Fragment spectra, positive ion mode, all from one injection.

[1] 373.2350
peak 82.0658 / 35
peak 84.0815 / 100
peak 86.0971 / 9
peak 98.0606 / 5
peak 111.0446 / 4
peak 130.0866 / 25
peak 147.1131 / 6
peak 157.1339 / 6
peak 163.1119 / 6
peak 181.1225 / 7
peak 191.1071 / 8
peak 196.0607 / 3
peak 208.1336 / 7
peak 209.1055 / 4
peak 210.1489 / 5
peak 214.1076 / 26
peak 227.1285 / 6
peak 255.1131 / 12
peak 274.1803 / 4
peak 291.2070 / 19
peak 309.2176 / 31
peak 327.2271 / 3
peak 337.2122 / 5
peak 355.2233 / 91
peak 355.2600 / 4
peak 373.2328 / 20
Ion C18H33N2O6+, likely [M+H]+ of C18H32N2O6; structure open. Class: Carboxylic acids and derivatives. Confidence 0.93. Retention 239 s.
Peak assignments: 373.2328: C18H33N2O6+ precursor; 355.2233: C18H31N2O5+; 337.2122: C18H29N2O4+; 309.2176: C17H29N2O3+; 291.2070: C17H27N2O2+; 227.1285: C12H19O4+; 214.1076: C10H16NO4+; 210.1489: C12H20NO2+; 208.1336: C12H18NO2+; 191.1071: C12H15O2+; 181.1225: C11H17O2+; 163.1119: C11H15O+; 157.1339: C8H17N2O+; 147.1131: C6H15N2O2+; 130.0866: C6H12NO2+; 111.0446: C6H7O2+; 98.0606: C5H8NO+; 86.0971: C5H12N+; 84.0815: C5H10N+; 82.0658: C5H8N+

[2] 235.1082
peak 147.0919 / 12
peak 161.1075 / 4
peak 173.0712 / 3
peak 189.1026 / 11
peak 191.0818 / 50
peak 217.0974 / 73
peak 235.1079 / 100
Ion formula C12H15N2O3+; adduct and structure open. Confidence 1.00. Retention 240 s.
Peak assignments: 235.1079: C12H15N2O3+ precursor; 217.0974: C12H13N2O2+; 191.0818: C10H11N2O2+; 189.1026: C11H13N2O+; 173.0712: C10H9N2O+; 161.1075: C10H13N2+; 147.0919: C9H11N2+

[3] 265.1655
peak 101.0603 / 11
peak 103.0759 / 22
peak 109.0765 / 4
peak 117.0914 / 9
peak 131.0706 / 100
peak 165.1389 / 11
Ion C12H25O6+, likely [M+H]+ of C12H24O6; structure open. Confidence 0.95. Retention 243 s.
Structure candidates for C12H24O6 [M+H]+, most likely first: CC(O)COC(C)COC(C)COC(C)C(=O)O (in silico) (0.15); 2-[2-(2-hydroxypropoxy)propoxy]propyl 2-hydroxypropanoate, CC(O)COC(C)COC(C)COC(=O)C(C)O (0.05); 18-Crown-6, C1COCCOCCOCCOCCOCCO1 (0.03); none of these (0.77)
Peak assignments: 131.0706: C6H11O3+; 117.0914: C6H13O2+; 103.0759: C5H11O2+; 101.0603: C5H9O2+

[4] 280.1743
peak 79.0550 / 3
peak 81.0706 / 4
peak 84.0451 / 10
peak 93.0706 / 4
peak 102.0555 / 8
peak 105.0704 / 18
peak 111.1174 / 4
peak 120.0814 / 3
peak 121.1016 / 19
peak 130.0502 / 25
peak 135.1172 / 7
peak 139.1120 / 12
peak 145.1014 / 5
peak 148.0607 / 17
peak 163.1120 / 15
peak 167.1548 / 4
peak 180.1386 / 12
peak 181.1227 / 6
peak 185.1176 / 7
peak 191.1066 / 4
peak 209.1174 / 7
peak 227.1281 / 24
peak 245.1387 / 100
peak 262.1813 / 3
Ion formula C12H26NO6+; adduct and structure open. Confidence 1.00. Retention 243 s.
Peak assignments: 245.1387: C12H21O5+; 227.1281: C12H19O4+; 209.1174: C12H17O3+; 191.1066: C12H15O2+; 185.1176: C10H17O3+; 181.1227: C11H17O2+; 180.1386: C11H18NO+; 163.1120: C11H15O+; 145.1014: C11H13+; 139.1120: C9H15O+; 135.1172: C10H15+; 121.1016: C9H13+; 105.0704: C8H9+; 93.0706: C7H9+

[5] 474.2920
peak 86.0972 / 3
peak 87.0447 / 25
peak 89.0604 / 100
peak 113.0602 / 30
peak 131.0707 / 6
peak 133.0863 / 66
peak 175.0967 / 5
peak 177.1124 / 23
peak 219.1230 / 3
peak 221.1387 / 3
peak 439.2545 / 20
Ion C20H44NO11+, likely [M+NH4]+ of C20H40O11; structure open. Confidence 0.90. Retention 244 s.
Structure candidates for C20H40O11 [M+NH4]+, most likely first: O=C(O)CCCOCCOCCOCCOCCOCCOCCOCCOCCO (in silico) (0.07); COC(=O)CCOCCOCCOCCOCCOCCOCCOCCOCCO (0.06); none of these (0.87)
Peak assignments: 439.2545: C20H39O10+; 177.1124: C8H17O4+; 175.0967: C8H15O4+; 133.0863: C6H13O3+; 131.0707: C6H11O3+; 113.0602: C6H9O2+; 89.0604: C4H9O2+; 87.0447: C4H7O2+

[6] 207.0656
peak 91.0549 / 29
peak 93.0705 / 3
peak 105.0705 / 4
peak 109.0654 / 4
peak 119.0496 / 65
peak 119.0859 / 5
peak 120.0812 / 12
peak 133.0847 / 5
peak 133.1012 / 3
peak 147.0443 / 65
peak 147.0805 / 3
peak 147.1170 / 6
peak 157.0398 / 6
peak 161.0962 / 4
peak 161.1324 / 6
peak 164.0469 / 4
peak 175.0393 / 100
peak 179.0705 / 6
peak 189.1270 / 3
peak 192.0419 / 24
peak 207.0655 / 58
Neutral formula C11H12O5 ([M+H-H2O]+); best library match Sinapic acid, SMILES COc1cc(C=CC(=O)O)cc(OC)c1O. (Phenylpropanoids and polyketides > Cinnamic acids and derivatives). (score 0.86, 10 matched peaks). Retention 245 s.
Peak assignments: 207.0655: C11H11O4+ precursor; 192.0419: C10H8O4+•; 179.0705: C10H11O3+; 175.0393: C10H7O3+; 147.0443: C9H7O2+ coumaroyl acylium; 119.0496: C8H7O+; 91.0549: C7H7+ benzyl/tropylium

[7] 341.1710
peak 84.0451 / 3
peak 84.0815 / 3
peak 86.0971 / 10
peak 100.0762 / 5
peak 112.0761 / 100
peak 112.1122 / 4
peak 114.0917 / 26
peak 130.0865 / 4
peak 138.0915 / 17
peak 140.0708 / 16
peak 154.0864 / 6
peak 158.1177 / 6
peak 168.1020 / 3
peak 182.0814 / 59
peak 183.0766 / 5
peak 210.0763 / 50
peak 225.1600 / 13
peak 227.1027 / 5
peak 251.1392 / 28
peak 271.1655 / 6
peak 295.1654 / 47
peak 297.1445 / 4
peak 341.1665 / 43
Tentative composition C16H25N2O6+. Confidence 0.89. Retention 246 s.
Peak assignments: 297.1445: C14H21N2O5+; 295.1654: C15H23N2O4+; 271.1655: C13H23N2O4+; 251.1392: C13H19N2O3+; 227.1027: C10H15N2O4+; 225.1600: C12H21N2O2+; 210.0763: C10H12NO4+; 183.0766: C8H11N2O3+; 182.0814: C9H12NO3+; 158.1177: C8H16NO2+; 154.0864: C8H12NO2+; 140.0708: C7H10NO2+; 138.0915: C8H12NO+; 114.0917: C6H12NO+; 112.1122: C7H14N+; 112.0761: C6H10NO+; 100.0762: C5H10NO+; 86.0971: C5H12N+

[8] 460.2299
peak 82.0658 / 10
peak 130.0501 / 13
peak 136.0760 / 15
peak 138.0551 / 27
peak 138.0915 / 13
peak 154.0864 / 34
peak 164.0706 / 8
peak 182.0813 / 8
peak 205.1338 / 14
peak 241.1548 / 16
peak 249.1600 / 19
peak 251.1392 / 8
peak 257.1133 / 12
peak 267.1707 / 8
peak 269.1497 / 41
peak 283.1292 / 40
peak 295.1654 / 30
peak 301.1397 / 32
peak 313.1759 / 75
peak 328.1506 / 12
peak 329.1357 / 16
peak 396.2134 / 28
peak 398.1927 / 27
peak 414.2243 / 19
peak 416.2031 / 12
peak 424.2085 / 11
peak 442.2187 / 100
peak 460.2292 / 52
Formula C20H33N3O9 ([M+H]+), rings plus double bonds: 6. No structure assigned. Retention 248 s.
Peak assignments: 460.2292: C20H34N3O9+ precursor; 442.2187: C20H32N3O8+; 424.2085: C20H30N3O7+; 416.2031: C18H30N3O8+; 414.2243: C19H32N3O7+; 398.1927: C18H28N3O7+; 396.2134: C19H30N3O6+; 329.1357: C14H21N2O7+; 328.1506: C14H22N3O6+; 313.1759: C15H25N2O5+; 301.1397: C13H21N2O6+; 295.1654: C15H23N2O4+; 283.1292: C13H19N2O5+; 269.1497: C13H21N2O4+; 267.1707: C14H23N2O3+; 257.1133: C11H17N2O5+; 251.1392: C13H19N2O3+; 249.1600: C14H21N2O2+; 241.1548: C12H21N2O3+; 205.1338: C12H17N2O+; 182.0813: C9H12NO3+; 164.0706: C9H10NO2+; 154.0864: C8H12NO2+; 138.0915: C8H12NO+; 138.0551: C7H8NO2+; 136.0760: C8H10NO+; 130.0501: C5H8NO3+; 82.0658: C5H8N+

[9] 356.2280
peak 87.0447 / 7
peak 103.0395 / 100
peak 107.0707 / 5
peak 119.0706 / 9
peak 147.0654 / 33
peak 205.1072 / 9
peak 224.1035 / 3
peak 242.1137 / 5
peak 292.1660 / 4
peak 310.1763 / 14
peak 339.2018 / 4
Ion C15H34NO8+, likely [M+NH4]+ of C15H30O8; structure open. Confidence 0.92. Retention 250 s.
Peak assignments: 339.2018: C15H31O8+; 147.0654: C6H11O4+; 119.0706: C5H11O3+; 107.0707: C4H11O3+; 103.0395: C4H7O3+; 87.0447: C4H7O2+

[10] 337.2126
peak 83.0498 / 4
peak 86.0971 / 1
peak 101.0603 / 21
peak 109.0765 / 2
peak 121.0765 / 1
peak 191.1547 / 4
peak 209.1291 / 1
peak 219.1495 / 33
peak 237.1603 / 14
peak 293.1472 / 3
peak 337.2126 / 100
C18H29N2O4+ fits the precursor and fragments; [M+H]+ of C18H28N2O4. Structure not assigned. Retention 253 s.
Peak assignments: 337.2126: C18H29N2O4+ precursor; 237.1603: C13H21N2O2+; 219.1495: C13H19N2O+; 209.1291: C11H17N2O2+; 191.1547: C12H19N2+; 109.0765: C6H9N2+; 101.0603: C5H9O2+; 86.0971: C5H12N+; 83.0498: C5H7O+

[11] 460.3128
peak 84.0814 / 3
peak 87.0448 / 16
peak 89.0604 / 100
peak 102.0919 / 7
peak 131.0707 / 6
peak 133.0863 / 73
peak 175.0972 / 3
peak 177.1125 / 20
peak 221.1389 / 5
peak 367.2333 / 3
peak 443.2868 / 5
Ion formula C20H46NO10+; adduct and structure open. Class: Organooxygen compounds. Confidence 0.99. Retention 254 s.
Peak assignments: 443.2868: C20H43O10+; 221.1389: C10H21O5+; 177.1125: C8H17O4+; 133.0863: C6H13O3+; 131.0707: C6H11O3+; 89.0604: C4H9O2+; 87.0448: C4H7O2+

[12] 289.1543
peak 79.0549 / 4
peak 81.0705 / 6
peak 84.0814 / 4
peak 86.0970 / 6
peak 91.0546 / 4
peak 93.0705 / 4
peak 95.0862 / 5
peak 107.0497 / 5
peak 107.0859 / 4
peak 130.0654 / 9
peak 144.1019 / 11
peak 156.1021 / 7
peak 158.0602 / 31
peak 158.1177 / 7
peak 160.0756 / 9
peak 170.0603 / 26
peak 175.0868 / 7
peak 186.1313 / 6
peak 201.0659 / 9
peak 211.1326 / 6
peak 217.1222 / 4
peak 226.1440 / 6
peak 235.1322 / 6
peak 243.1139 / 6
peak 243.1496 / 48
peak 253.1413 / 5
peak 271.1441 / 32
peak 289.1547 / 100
Ion C16H21N2O3+, likely [M+H]+ of C16H20N2O3; structure open. Confidence 0.92. Retention 254 s.
Peak assignments: 289.1547: C16H21N2O3+ precursor; 271.1441: C16H19N2O2+; 243.1496: C15H19N2O+; 243.1139: C14H15N2O2+; 235.1322: C14H19O3+; 217.1222: C14H17O2+; 211.1326: C12H19O3+; 201.0659: C11H9N2O2+; 175.0868: C10H11N2O+; 170.0603: C11H8NO+; 160.0756: C10H10NO+; 158.1177: C8H16NO2+; 158.0602: C10H8NO+; 156.1021: C8H14NO2+; 144.1019: C7H14NO2+; 130.0654: C9H8N+; 107.0859: C8H11+; 107.0497: C7H7O+; 95.0862: C7H11+; 93.0705: C7H9+; 91.0546: C7H7+; 86.0970: C5H12N+; 84.0814: C5H10N+; 81.0705: C6H9+; 79.0549: C6H7+

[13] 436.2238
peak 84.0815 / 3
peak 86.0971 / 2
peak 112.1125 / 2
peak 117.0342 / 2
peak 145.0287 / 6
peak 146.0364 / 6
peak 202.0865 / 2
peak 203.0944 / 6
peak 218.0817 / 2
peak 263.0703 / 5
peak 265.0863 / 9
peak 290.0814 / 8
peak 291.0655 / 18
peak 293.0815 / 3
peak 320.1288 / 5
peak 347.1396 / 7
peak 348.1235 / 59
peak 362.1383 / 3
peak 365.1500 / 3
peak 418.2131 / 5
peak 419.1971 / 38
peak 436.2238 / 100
Ion C25H30N3O4+, likely [M+H]+ of C25H29N3O4; structure open. Confidence 0.95. Retention 257 s.
Structure candidates for C25H29N3O4 [M+H]+, most likely first: Cadabicine, O=C1C=Cc2ccc(O)c(c2)Oc2ccc(cc2)C=CC(=O)NCCCNCCCCN1 (0.28); O=C1C=Cc2ccc(cc2)Oc2cc(ccc2O)C=CC(=O)NCCCNCCCCN1 (in silico) (0.08); none of these (0.64)
Peak assignments: 436.2238: C25H30N3O4+ precursor; 419.1971: C25H27N2O4+; 418.2131: C25H28N3O3+; 365.1500: C21H21N2O4+; 362.1383: C22H20NO4+; 348.1235: C21H18NO4+; 347.1396: C21H19N2O3+; 320.1288: C20H18NO3+; 293.0815: C18H13O4+; 291.0655: C18H11O4+; 290.0814: C18H12NO3+; 265.0863: C17H13O3+; 263.0703: C17H11O3+; 202.0865: C12H12NO2+; 146.0364: C9H6O2+•; 145.0287: C9H5O2+; 84.0815: C5H10N+

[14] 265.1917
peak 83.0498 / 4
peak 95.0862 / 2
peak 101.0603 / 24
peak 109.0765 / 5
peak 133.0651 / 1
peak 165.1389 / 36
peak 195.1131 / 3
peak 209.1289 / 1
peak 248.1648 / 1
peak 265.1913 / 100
Tentative composition C15H25N2O2+. Confidence 0.63. Retention 260 s.
Peak assignments: 265.1913: C15H25N2O2+ precursor; 195.1131: C10H15N2O2+; 165.1389: C10H17N2+; 109.0765: C6H9N2+; 101.0603: C5H9O2+; 95.0862: C7H11+; 83.0498: C5H7O+

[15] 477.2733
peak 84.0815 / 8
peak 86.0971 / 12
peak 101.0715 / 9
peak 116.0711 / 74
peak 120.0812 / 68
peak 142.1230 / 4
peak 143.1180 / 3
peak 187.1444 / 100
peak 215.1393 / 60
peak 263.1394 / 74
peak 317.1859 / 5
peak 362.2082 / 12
Ion C24H37N4O6+, likely [M+H]+ of C24H36N4O6; structure open. Confidence 0.97. Retention 260 s.
Structure candidates for C24H36N4O6 [M+H]+, most likely first: CCC(C)C(NC(=O)C(N)C(C)O)C(=O)NC(Cc1ccccc1)C(=O)N1CCCC1C(=O)O (in silico) (0.13); CC(C)CC(NC(=O)C(N)C(C)O)C(=O)NC(Cc1ccccc1)C(=O)N1CCCC1C(=O)O (in silico) (0.08); none of these (0.79)
Peak assignments: 362.2082: C19H28N3O4+; 317.1859: C18H25N2O3+; 263.1394: C14H19N2O3+; 215.1393: C10H19N2O3+; 187.1444: C9H19N2O2+; 142.1230: C8H16NO+; 120.0812: C8H10N+; 116.0711: C5H10NO2+; 101.0715: C4H9N2O+; 86.0971: C5H12N+; 84.0815: C5H10N+

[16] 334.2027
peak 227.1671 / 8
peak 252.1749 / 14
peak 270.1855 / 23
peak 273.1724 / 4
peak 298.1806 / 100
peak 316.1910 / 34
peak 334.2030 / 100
Ion C19H28NO4+, likely [M+H]+ of C19H27NO4; structure open. Confidence 0.78. Retention 262 s.
Structure candidates for C19H27NO4 [M+H]+, most likely first: Drotebanol, COc1ccc2c(c1OC)C13CCN(C)C(C2)C1(O)CCC(O)C3 (0.31); none of these (0.69)
Peak assignments: 334.2030: C19H28NO4+ precursor; 316.1910: C19H26NO3+; 298.1806: C19H24NO2+; 270.1855: C18H24NO+; 252.1749: C18H22N+

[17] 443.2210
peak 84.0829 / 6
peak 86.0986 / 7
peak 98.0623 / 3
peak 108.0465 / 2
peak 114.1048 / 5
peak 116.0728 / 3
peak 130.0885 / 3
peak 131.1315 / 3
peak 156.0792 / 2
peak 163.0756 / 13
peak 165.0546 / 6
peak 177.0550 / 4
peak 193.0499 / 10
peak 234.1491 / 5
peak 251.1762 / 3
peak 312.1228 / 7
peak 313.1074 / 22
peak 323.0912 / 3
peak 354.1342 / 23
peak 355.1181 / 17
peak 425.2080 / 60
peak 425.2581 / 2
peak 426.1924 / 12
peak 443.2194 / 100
No confident match or formula. Retention 265 s.

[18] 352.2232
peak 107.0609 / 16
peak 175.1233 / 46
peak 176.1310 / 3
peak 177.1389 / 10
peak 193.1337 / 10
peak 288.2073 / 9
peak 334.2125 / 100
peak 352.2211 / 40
Ion C18H30N3O4+, likely [M+H]+ of C18H29N3O4; structure open. Class: Carboxylic acids and derivatives. Confidence 0.90. Retention 266 s.
Peak assignments: 352.2211: C18H30N3O4+ precursor; 334.2125: C18H28N3O3+; 288.2073: C17H26N3O+; 193.1337: C11H17N2O+; 177.1389: C11H17N2+; 175.1233: C11H15N2+; 107.0609: C6H7N2+

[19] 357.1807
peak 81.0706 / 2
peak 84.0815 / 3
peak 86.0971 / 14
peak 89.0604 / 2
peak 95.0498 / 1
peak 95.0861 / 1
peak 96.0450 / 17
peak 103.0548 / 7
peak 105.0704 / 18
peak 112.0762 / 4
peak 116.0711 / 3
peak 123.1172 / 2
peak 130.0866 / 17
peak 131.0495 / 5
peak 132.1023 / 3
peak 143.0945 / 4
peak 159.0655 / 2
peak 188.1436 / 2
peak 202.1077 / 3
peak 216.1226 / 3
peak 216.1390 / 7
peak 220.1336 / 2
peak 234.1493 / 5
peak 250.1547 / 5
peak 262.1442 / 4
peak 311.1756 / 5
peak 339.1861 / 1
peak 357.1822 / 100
Level 4: C20H24N2O4 | [M+H]+. Retention 267 s.
Peak assignments: 357.1822: C20H25N2O4+ precursor; 311.1756: C19H23N2O2+; 262.1442: C15H20NO3+; 234.1493: C14H20NO2+; 220.1336: C13H18NO2+; 216.1390: C14H18NO+; 216.1226: C10H18NO4+; 202.1077: C9H16NO4+; 188.1436: C13H18N+; 159.0655: C7H11O4+; 132.1023: C6H14NO2+; 131.0495: C9H7O+; 130.0866: C6H12NO2+; 123.1172: C9H15+; 116.0711: C5H10NO2+; 112.0762: C6H10NO+; 105.0704: C8H9+; 103.0548: C8H7+; 96.0450: C5H6NO+; 95.0861: C7H11+; 95.0498: C6H7O+; 86.0971: C5H12N+; 84.0815: C5H10N+; 81.0706: C6H9+

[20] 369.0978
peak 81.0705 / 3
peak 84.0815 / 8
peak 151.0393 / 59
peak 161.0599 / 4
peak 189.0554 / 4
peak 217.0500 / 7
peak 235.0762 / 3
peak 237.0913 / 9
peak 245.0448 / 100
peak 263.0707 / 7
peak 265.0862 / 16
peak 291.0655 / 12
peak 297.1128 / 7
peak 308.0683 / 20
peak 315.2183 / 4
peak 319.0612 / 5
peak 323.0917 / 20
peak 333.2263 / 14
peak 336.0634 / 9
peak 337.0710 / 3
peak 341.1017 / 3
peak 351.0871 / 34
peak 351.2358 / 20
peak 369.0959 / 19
Ion formula C20H17O7+; adduct and structure open. Confidence 1.00. Retention 268 s.
Peak assignments: 369.0959: C20H17O7+ precursor; 351.0871: C20H15O6+; 323.0917: C19H15O5+; 319.0612: C19H11O5+; 308.0683: C18H12O5+•; 297.1128: C18H17O4+; 291.0655: C18H11O4+; 265.0862: C17H13O3+; 263.0707: C17H11O3+; 245.0448: C13H9O5+; 237.0913: C16H13O2+; 217.0500: C12H9O4+; 189.0554: C11H9O3+; 151.0393: C8H7O3+

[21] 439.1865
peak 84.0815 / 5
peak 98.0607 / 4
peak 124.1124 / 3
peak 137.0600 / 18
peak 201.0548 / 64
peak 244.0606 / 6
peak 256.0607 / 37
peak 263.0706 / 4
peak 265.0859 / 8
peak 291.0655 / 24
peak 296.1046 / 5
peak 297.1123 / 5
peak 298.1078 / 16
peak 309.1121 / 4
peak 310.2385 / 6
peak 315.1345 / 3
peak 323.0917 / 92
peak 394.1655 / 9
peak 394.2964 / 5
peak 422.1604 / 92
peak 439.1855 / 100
Ion formula C24H27N2O6+; adduct and structure open. Confidence 0.97. Retention 269 s.
Peak assignments: 439.1855: C24H27N2O6+ precursor; 422.1604: C24H24NO6+; 394.1655: C23H24NO5+; 323.0917: C19H15O5+; 298.1078: C17H16NO4+; 297.1123: C18H17O4+; 291.0655: C18H11O4+; 265.0859: C17H13O3+; 263.0706: C17H11O3+; 256.0607: C14H10NO4+; 244.0606: C13H10NO4+; 201.0548: C12H9O3+; 137.0600: C8H9O2+; 84.0815: C5H10N+

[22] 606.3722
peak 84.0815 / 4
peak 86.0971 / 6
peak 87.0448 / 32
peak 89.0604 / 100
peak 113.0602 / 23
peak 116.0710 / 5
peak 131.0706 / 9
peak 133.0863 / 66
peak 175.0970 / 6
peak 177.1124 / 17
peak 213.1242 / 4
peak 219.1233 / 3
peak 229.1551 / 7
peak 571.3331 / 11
Ion formula C26H56NO14+; adduct and structure open. Confidence 0.99. Retention 269 s.
Peak assignments: 571.3331: C26H51O13+; 177.1124: C8H17O4+; 175.0970: C8H15O4+; 133.0863: C6H13O3+; 131.0706: C6H11O3+; 113.0602: C6H9O2+; 89.0604: C4H9O2+; 87.0448: C4H7O2+

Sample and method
Organism: Mus musculus
Instrument: Q Exactive
Preparation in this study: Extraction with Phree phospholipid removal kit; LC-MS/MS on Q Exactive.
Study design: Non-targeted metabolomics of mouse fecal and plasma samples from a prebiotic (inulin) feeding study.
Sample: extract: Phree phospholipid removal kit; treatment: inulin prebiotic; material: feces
Data set: Plasma and Fecal Samples
Repository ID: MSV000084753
